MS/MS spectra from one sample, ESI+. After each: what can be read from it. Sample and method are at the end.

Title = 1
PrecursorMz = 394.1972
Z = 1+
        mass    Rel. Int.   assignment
     70.0654           12     C4H8N+
     72.0810           59 C4H10N+ valine immonium
     84.0444           13    C4H6NO+
     84.0808            7    C5H10N+
     86.0965           22    C5H12N+
    102.0549           16   C4H8NO2+
    120.0808           85 C8H10N+ phenylalanine immonium
    121.0841            5
    129.1022            9  C6H13N2O+
    138.0914           10   C8H12NO+
    156.1019           11  C8H14NO2+
    166.0863          100  C9H12NO2+
    167.0901            5
    183.1128           75 C9H15N2O2+
    201.1233           94 C9H17N2O3+ (C10H11NO3 lost)
    202.1265            5
    211.1077           18 C10H15N2O3+ (C9H13NO3 lost)
    229.1182           17 C10H17N2O4+ (C9H11NO2 lost)
$$$$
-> [M+H]+ of Glu-Val-Phe (C19H27N3O6); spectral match. CC(C)C(NC(=O)C(N)CCC(=O)O)C(=O)NC(Cc1ccccc1)C(=O)O No standard was run, so an isomer is possible. Eluted at 2.4 min.

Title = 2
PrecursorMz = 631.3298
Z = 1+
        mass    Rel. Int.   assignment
     70.0654          100     C4H8N+
     74.0603           80    C3H8NO+
     84.0444           12    C4H6NO+
     86.0965           49    C5H12N+
    171.1129           59 C8H15N2O2+
    181.0970           32 C9H13N2O2+
    187.1441           44 C9H19N2O2+
    199.1077           78 C9H15N2O3+
    201.0869           42 C8H13N2O4+
    215.1391           21 C10H19N2O3+
    238.1188           12 C11H16N3O3+
    243.1330           13 C11H19N2O4+
    264.1346           13 C13H18N3O3+
    282.1442           46 C13H20N3O4+
    300.1544           28
    395.2291           16
    413.2393           17
    631.3297           12  precursor
$$$$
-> Ion C27H47N6O11+, likely [M+H]+ of C27H46N6O11; structure open. Eluted at 2.4 min.

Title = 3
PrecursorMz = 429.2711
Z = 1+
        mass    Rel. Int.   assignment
     70.0654          100     C4H8N+
     72.0810           13    C4H10N+
     74.0603            4
     84.0443            6    C4H6NO+
     84.0808           15    C5H10N+
     86.0964           82    C5H12N+
     98.0601            4    C5H8NO+
    110.0714            4
    116.0703            4  C5H10NO2+
    129.1021           20  C6H13N2O+
    130.0498            4
    183.1491           60 C10H19N2O+
    201.1232            6
    211.1440           49 C11H19N2O2+
    219.1337            7 C9H19N2O4+
    316.1861           23 C14H26N3O5+ (C6H11NO lost)
    324.2282            7
    429.2706           17  precursor
$$$$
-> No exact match. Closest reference: diprotin A, CCC(C)C(N)C(=O)N1CCCC1C(=O)NC(C(=O)O)C(C)CC ([M+H]+ 342.2387), shifted by +87.0320 (+C3H5NO2). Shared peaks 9, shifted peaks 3. That gives C20H36N4O6 ([M+H]+). The link is tentative. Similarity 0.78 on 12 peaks. Eluted at 2.5 min.

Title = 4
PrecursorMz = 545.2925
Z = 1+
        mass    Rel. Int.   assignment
     70.0653            7     C4H8N+
     84.0444            5    C4H6NO+
     86.0964          100    C5H12N+
    129.1021            5  C6H13N2O+
    130.0498           32   C5H8NO3+
    143.1178           72  C7H15N2O+
    147.0763           67 C5H11N2O3+
    169.0970            5 C8H13N2O2+
    171.1127           58 C8H15N2O2+
    183.1127            4
    201.1232           31 C9H17N2O3+
    214.1549            4 C10H20N3O2+
    229.1183            7 C10H17N2O4+
    260.1602           16 C11H22N3O4+
    286.1390           69 C12H20N3O5+
    287.1420            4
    371.2288           17
    399.2237            8 C18H31N4O6+ (C5H10N2O3 lost)
$$$$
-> Ion C23H41N6O9+, likely [M+H]+ of C23H40N6O9; structure open. Eluted at 2.5 min.

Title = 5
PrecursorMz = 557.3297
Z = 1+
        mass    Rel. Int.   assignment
     70.0654          100     C4H8N+
     74.0602           13    C3H8NO+
     86.0965           70    C5H12N+
    129.0658           14  C5H9N2O2+
    133.0607           29  C4H9N2O3+
    136.0757           14   C8H10NO+
    171.1128           19 C8H15N2O2+
    181.0970           38 C9H13N2O2+
    183.1493           20 C10H19N2O+
    187.1441           30 C9H19N2O2+
    199.1076           31 C9H15N2O3+
    211.1440           21 C11H19N2O2+
    246.1447           16 C10H20N3O4+
    260.1388           14 C14H18N3O2+
    288.1337           15 C15H18N3O3+
    294.1802           20
    312.1910           24 C15H26N3O4+
    557.3290           23  precursor
$$$$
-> Ion C25H45N6O8+, likely [M+H]+ of C25H44N6O8; structure open. Eluted at 2.5 min.

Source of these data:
Source given for the study: Homo sapiens
Mass spectrometer: Q Exactive
Preparation in this study: Thermo Q Exactive, C18 reversed-phase UHPLC, positive polarity data-dependent LC-MS/MS.
Material: baby formula
Product: Abbott Total Comfort
Method: C18 RP-UHPLC, positive mode, Q Exactive
Dataset: FOOD Project - Baby Formula
MassIVE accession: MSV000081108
